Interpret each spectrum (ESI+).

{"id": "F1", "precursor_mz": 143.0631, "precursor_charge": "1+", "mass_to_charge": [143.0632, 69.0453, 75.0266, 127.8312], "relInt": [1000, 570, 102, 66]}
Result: C6H11N2S+; most likely C6H10N2S as [M+H]+. No structure assigned. Retention time: 11.8 min.
Peak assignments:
  m/z 69.0453 C3H5N2+ (C3H6S lost)
  m/z 75.0266 C3H7S+ (C3H4N2 lost)
  m/z 143.0632 precursor

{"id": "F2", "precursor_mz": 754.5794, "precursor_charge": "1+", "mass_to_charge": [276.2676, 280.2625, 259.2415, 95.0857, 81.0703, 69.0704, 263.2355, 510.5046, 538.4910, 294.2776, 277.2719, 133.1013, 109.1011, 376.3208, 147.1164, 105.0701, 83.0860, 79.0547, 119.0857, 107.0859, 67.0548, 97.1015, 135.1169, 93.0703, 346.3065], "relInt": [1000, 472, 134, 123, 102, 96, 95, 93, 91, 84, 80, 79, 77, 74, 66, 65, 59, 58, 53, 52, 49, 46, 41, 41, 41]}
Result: C43H80NO9+; most likely C43H79NO9 as [M+H]+. No structure assigned. Retention time: 12.0 min.
Peak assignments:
  m/z 67.0548 C5H7+
  m/z 69.0704 C5H9+
  m/z 79.0547 C6H7+
  m/z 81.0703 C6H9+
  m/z 83.0860 C6H11+
  m/z 93.0703 C7H9+
  m/z 95.0857 C7H11+
  m/z 97.1015 C7H13+
  m/z 105.0701 C8H9+
  m/z 107.0859 C8H11+
  m/z 109.1011 C8H13+
  m/z 119.0857 C9H11+
  m/z 133.1013 C10H13+
  m/z 135.1169 C10H15+
  m/z 147.1164 C11H15+
  m/z 259.2415 C19H31+
  m/z 263.2355 C18H31O+
  m/z 276.2676 C19H34N+
  m/z 280.2625 C18H34NO+
  m/z 294.2776 C19H36NO+
  m/z 376.3208 C24H42NO2+
  m/z 510.5046 C36H64N+

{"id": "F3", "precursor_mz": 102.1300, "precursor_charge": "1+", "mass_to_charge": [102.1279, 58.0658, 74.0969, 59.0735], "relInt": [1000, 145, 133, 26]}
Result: C6H16N+; most likely C6H15N as [M+H]+. No structure assigned. Likely class: Organonitrogen compounds. Retention time: 12.1 min.
Ranked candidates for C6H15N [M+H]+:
  Triethylamine, CCN(CC)CC (0.32)
  hexylamine, CCCCCCN (0.23)
  not listed (0.45)
Peak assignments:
  m/z 58.0658 C3H8N+ (C3H8 lost)
  m/z 74.0969 C4H12N+ (C2H4 lost)
  m/z 102.1279 precursor

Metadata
Listed for the study as a whole: Bacteria, Fungi
Mass spectrometer: Q Exactive Plus
Study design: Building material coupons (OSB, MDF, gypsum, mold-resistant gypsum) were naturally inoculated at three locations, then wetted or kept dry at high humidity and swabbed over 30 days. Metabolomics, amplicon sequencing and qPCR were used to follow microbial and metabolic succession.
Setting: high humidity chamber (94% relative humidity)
Material: building material coupon swab
Dataset: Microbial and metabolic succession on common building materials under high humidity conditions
